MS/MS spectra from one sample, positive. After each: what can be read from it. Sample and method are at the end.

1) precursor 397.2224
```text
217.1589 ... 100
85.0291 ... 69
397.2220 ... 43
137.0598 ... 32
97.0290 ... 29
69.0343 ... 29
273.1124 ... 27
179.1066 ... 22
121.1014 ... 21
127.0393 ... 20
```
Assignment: Composition C21H33O7+; not identified further. Energy setting: 27.5.
Assigned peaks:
- 69.0343 = C4H5O+
- 85.0291 = C4H5O2+
- 97.0290 = C5H5O2+
- 121.1014 = C9H13+
- 127.0393 = C6H7O3+
- 137.0598 = C8H9O2+
- 179.1066 = C11H15O2+
- 217.1589 = C15H21O+ (loss of C6H12O6)
- 397.2220 = C21H33O7+ precursor

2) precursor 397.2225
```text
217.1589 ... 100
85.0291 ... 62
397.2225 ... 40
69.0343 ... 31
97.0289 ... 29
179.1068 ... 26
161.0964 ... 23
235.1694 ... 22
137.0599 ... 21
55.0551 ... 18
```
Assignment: Composition C21H33O7+; not identified further. Energy setting: 27.5.
Assigned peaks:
- 55.0551 = C4H7+
- 69.0343 = C4H5O+
- 85.0291 = C4H5O2+
- 97.0289 = C5H5O2+
- 137.0599 = C8H9O2+
- 161.0964 = C11H13O+
- 179.1068 = C11H15O2+
- 217.1589 = C15H21O+ (loss of C6H12O6)
- 235.1694 = C15H23O2+ (loss of C6H10O5)
- 397.2225 = C21H33O7+ precursor

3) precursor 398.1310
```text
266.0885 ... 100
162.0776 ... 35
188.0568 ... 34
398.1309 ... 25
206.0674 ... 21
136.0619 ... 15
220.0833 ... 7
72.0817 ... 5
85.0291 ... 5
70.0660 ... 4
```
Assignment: Likely formula C15H19N5O8 ([M+H]+, ion C15H20N5O8+). Likely class: Purine nucleosides. Energy setting: 27.5.
Ranked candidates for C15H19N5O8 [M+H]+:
- COC(=O)C(CC(=O)O)Nc1ncnc2c1ncn2C1OC(CO)C(O)C1O (in silico) 16%
- COC(=O)CC(Nc1ncnc2c1ncn2C1OC(CO)C(O)C1O)C(=O)O (in silico) 6%
- something else 78%
Assigned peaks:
- 70.0660 = C4H8N+
- 72.0817 = C4H10N+
- 85.0291 = C4H5O2+
- 136.0619 = C5H6N5+
- 162.0776 = C7H8N5+
- 220.0833 = C9H10N5O2+ (loss of C6H10O6)
- 266.0885 = C10H12N5O4+ (loss of C5H8O4)
- 398.1309 = C15H20N5O8+ precursor

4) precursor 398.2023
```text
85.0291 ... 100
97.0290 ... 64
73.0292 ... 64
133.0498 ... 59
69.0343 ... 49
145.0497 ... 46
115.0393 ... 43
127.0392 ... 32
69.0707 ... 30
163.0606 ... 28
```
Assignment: Composition C16H32NO10+; not identified further. Energy setting: 27.5.
Assigned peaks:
- 69.0343 = C4H5O+
- 69.0707 = C5H9+
- 73.0292 = C3H5O2+
- 85.0291 = C4H5O2+
- 97.0290 = C5H5O2+
- 115.0393 = C5H7O3+
- 127.0392 = C6H7O3+
- 133.0498 = C5H9O4+
- 145.0497 = C6H9O4+
- 163.0606 = C6H11O5+

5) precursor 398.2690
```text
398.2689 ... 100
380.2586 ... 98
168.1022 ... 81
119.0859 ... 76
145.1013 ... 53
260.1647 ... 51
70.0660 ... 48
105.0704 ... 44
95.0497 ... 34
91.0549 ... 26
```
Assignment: Composition C25H36NO3+; not identified further. Energy setting: 27.5.
Assigned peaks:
- 70.0660 = C4H8N+
- 91.0549 = C7H7+
- 95.0497 = C6H7O+
- 105.0704 = C8H9+
- 119.0859 = C9H11+
- 145.1013 = C11H13+
- 168.1022 = C9H14NO2+
- 260.1647 = C16H22NO2+ (loss of C9H14O)
- 380.2586 = C25H34NO2+ (loss of H2O)
- 398.2689 = C25H36NO3+ precursor

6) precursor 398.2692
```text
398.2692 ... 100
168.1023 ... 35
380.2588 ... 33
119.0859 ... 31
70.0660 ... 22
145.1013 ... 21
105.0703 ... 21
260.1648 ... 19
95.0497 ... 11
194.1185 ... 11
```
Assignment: Composition C25H36NO3+; not identified further. Energy setting: 27.5.
Assigned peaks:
- 70.0660 = C4H8N+
- 95.0497 = C6H7O+
- 105.0703 = C8H9+
- 119.0859 = C9H11+
- 145.1013 = C11H13+
- 168.1023 = C9H14NO2+
- 194.1185 = C11H16NO2+
- 260.1648 = C16H22NO2+ (loss of C9H14O)
- 380.2588 = C25H34NO2+ (loss of H2O)
- 398.2692 = C25H36NO3+ precursor

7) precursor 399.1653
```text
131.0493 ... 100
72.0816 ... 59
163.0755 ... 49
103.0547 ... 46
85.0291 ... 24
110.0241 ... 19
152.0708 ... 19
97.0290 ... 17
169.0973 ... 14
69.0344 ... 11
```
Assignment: Composition C19H27O9+; not identified further. Energy setting: 27.5.
Assigned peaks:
- 69.0344 = C4H5O+
- 85.0291 = C4H5O2+
- 97.0290 = C5H5O2+
- 103.0547 = C8H7+
- 131.0493 = C9H7O+
- 163.0755 = C10H11O2+

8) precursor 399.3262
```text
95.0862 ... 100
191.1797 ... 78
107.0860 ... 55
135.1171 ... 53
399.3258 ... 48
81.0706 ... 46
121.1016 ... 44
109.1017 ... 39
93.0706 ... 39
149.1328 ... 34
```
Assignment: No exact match. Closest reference: Obeticholic acid, CCC1C(O)C2C3CCC(C(C)CCC(=O)O)C3(C)CCC2C2(C)CCC(O)CC12 ([M+H-2H2O]+ 385.3101), shifted by +14.0157 (+CH2). Ion formula C27H43O2+. Likely change: one more CH2 (methylated form or homolog). Energy setting: 27.5.
Assigned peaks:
- 81.0706 = C6H9+
- 93.0706 = C7H9+
- 95.0862 = C7H11+
- 107.0860 = C8H11+
- 109.1017 = C8H13+
- 121.1016 = C9H13+
- 135.1171 = C10H15+
- 149.1328 = C11H17+
- 191.1797 = C14H23+
- 399.3258 = C27H43O2+ precursor

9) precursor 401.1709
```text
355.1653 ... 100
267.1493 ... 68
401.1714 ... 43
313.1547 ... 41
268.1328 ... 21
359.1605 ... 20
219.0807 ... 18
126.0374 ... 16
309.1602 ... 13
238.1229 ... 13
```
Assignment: Likely formula C21H24N2O6 ([M+H]+, ion C21H25N2O6+). Energy setting: 27.5.
Assigned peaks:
- 219.0807 = C16H11O+ (loss of C5H14N2O5)
- 238.1229 = C16H16NO+ (loss of C5H9NO5)
- 267.1493 = C17H19N2O+ (loss of C4H6O5)
- 309.1602 = C19H21N2O2+ (loss of C2H4O4)
- 313.1547 = C18H21N2O3+ (loss of C3H4O3)
- 355.1653 = C20H23N2O4+ (loss of CH2O2)
- 359.1605 = C19H23N2O5+ (loss of C2H2O)
- 401.1714 = C21H25N2O6+ precursor

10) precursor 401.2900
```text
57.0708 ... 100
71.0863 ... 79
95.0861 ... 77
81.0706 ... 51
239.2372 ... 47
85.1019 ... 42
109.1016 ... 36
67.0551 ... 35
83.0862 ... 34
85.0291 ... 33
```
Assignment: Composition C22H41O6+; not identified further. Energy setting: 27.5.
Assigned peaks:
- 57.0708 = C4H9+
- 67.0551 = C5H7+
- 71.0863 = C5H11+
- 81.0706 = C6H9+
- 83.0862 = C6H11+
- 85.0291 = C4H5O2+
- 85.1019 = C6H13+
- 95.0861 = C7H11+
- 109.1016 = C8H13+
- 239.2372 = C16H31O+ (loss of C6H10O5)

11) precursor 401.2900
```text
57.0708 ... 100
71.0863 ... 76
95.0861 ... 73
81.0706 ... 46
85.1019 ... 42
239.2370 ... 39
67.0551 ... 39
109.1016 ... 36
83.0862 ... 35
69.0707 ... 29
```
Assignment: Composition C22H41O6+; not identified further. Energy setting: 27.5.
Assigned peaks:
- 57.0708 = C4H9+
- 67.0551 = C5H7+
- 69.0707 = C5H9+
- 71.0863 = C5H11+
- 81.0706 = C6H9+
- 83.0862 = C6H11+
- 85.1019 = C6H13+
- 95.0861 = C7H11+
- 109.1016 = C8H13+
- 239.2370 = C16H31O+ (loss of C6H10O5)

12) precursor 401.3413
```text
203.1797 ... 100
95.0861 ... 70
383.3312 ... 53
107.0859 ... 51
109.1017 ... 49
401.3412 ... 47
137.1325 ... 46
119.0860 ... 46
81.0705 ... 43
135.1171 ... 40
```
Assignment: Level 3: related to the [M+H]+ ion of Allobetulin, CC1(C)CCC23CCC4(C)C(CCC5C6(C)CCC(O)C(C)(C)C6CCC54C)C2C1OC3, with -C3H6 (-42.0470 Da). That gives C27H44O2 ([M+H]+). The scaffold is a hypothesis. Energy setting: 27.5.
Assigned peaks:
- 81.0705 = C6H9+
- 95.0861 = C7H11+
- 107.0859 = C8H11+
- 109.1017 = C8H13+
- 119.0860 = C9H11+
- 135.1171 = C10H15+
- 137.1325 = C10H17+
- 203.1797 = C15H23+ (loss of C12H22O2)
- 383.3312 = C27H43O+ (loss of H2O)
- 401.3412 = C27H45O2+ precursor

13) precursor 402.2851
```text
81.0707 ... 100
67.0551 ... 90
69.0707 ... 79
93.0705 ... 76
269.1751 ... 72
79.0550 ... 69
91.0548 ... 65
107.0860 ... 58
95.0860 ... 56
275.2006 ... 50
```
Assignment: Likely formula C21H36O6 ([M+NH4]+, ion C21H40NO6+). Energy setting: 27.5.
Assigned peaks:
- 67.0551 = C5H7+
- 69.0707 = C5H9+
- 79.0550 = C6H7+
- 81.0707 = C6H9+
- 91.0548 = C7H7+
- 93.0705 = C7H9+
- 95.0860 = C7H11+
- 107.0860 = C8H11+
- 269.1751 = C15H25O4+ (loss of C6H15NO2)
- 275.2006 = C18H27O2+ (loss of C3H13NO4)

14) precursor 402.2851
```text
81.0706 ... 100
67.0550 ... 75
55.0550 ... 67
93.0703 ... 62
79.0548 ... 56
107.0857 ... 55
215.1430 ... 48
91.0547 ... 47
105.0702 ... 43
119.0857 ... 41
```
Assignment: Composition C21H40NO6+; not identified further. Energy setting: 27.5.
Assigned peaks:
- 55.0550 = C4H7+
- 67.0550 = C5H7+
- 79.0548 = C6H7+
- 81.0706 = C6H9+
- 91.0547 = C7H7+
- 93.0703 = C7H9+
- 105.0702 = C8H9+
- 107.0857 = C8H11+
- 119.0857 = C9H11+
- 215.1430 = C15H19O+ (loss of C6H21NO5)

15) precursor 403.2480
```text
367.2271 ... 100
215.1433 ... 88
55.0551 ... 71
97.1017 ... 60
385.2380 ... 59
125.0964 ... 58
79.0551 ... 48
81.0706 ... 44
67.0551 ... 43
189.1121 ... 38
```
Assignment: Composition C24H35O5+; not identified further. Energy setting: 27.5.
Assigned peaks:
- 55.0551 = C4H7+
- 67.0551 = C5H7+
- 79.0551 = C6H7+
- 81.0706 = C6H9+
- 97.1017 = C7H13+
- 125.0964 = C8H13O+
- 189.1121 = C9H17O4+
- 215.1433 = C15H19O+ (loss of C9H16O4)
- 367.2271 = C24H31O3+ (loss of 2 H2O)
- 385.2380 = C24H33O4+ (loss of H2O)

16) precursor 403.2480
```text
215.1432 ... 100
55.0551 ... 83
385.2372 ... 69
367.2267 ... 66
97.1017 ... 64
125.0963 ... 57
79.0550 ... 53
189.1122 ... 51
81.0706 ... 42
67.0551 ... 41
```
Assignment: Composition C24H35O5+; not identified further. Energy setting: 27.5.
Assigned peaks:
- 55.0551 = C4H7+
- 67.0551 = C5H7+
- 79.0550 = C6H7+
- 81.0706 = C6H9+
- 97.1017 = C7H13+
- 125.0963 = C8H13O+
- 189.1122 = C9H17O4+
- 215.1432 = C15H19O+ (loss of C9H16O4)
- 367.2267 = C24H31O3+ (loss of 2 H2O)

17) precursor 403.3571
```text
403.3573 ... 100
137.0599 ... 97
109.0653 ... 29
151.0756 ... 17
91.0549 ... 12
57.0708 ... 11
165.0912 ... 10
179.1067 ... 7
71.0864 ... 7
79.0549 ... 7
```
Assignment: Composition C27H47O2+; not identified further. Energy setting: 27.5.
Ranked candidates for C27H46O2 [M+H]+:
- delta-Tocopherol, Cc1cc(O)cc2c1OC(C)(CCCC(C)CCCC(C)CCCC(C)C)CC2 36%
- Cc1cc(O)cc2c1OC(C)C(CCCC(C)CCCC(C)CCCC(C)C)C2 5%
- 2-methyl-6-phytylhydroquinone, CC(=CCc1cc(O)cc(C)c1O)CCCC(C)CCCC(C)CCCC(C)C 3%
- CC(=CCc1cc(O)c(C)cc1O)CCCC(C)CCCC(C)CCCC(C)C 3%
- something else 53%
Assigned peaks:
- 57.0708 = C4H9+
- 71.0864 = C5H11+
- 79.0549 = C6H7+
- 91.0549 = C7H7+
- 109.0653 = C7H9O+
- 137.0599 = C8H9O2+
- 151.0756 = C9H11O2+
- 165.0912 = C10H13O2+
- 179.1067 = C11H15O2+
- 403.3573 = C27H47O2+ precursor

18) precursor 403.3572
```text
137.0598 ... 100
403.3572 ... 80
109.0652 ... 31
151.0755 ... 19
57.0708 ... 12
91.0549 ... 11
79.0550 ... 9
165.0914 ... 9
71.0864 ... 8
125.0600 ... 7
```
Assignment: Composition C27H47O2+; not identified further. Energy setting: 27.5.
Assigned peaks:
- 57.0708 = C4H9+
- 71.0864 = C5H11+
- 79.0550 = C6H7+
- 91.0549 = C7H7+
- 109.0652 = C7H9O+
- 125.0600 = C7H9O2+
- 137.0598 = C8H9O2+
- 151.0755 = C9H11O2+
- 165.0914 = C10H13O2+
- 403.3572 = C27H47O2+ precursor

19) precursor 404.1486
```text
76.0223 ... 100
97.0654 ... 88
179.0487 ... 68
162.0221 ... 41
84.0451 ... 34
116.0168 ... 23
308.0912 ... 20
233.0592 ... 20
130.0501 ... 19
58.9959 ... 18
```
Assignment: Likely formula C16H25N3O7S ([M+H]+, ion C16H26N3O7S+). Likely class: Carboxylic acids and derivatives. Energy setting: 27.5.
Assigned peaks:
- 58.9959 = C2H3S+
- 76.0223 = C2H6NS+
- 84.0451 = C4H6NO+
- 97.0654 = C6H9O+
- 116.0168 = C4H6NOS+
- 130.0501 = C5H8NO3+
- 162.0221 = C5H8NO3S+
- 233.0592 = C8H13N2O4S+ (loss of C8H13NO3)
- 308.0912 = C10H18N3O6S+ (loss of C6H8O)

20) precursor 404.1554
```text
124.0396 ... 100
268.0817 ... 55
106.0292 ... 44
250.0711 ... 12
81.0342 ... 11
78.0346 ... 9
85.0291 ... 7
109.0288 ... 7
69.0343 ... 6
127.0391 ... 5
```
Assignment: Likely formula C17H25NO10 ([M+H]+, ion C17H26NO10+). Energy setting: 27.5.
Assigned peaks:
- 69.0343 = C4H5O+
- 78.0346 = C5H4N+
- 81.0342 = C5H5O+
- 85.0291 = C4H5O2+
- 106.0292 = C6H4NO+
- 109.0288 = C6H5O2+
- 124.0396 = C6H6NO2+
- 127.0391 = C6H7O3+
- 268.0817 = C12H14NO6+ (loss of C5H12O4)

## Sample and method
Source given for the study: Pterocarpus macrocarpus
Instrument: Q Exactive
Data set: Reference metabolome of Pterocarpus macrocarpus, several tissues, redundant spectra removed
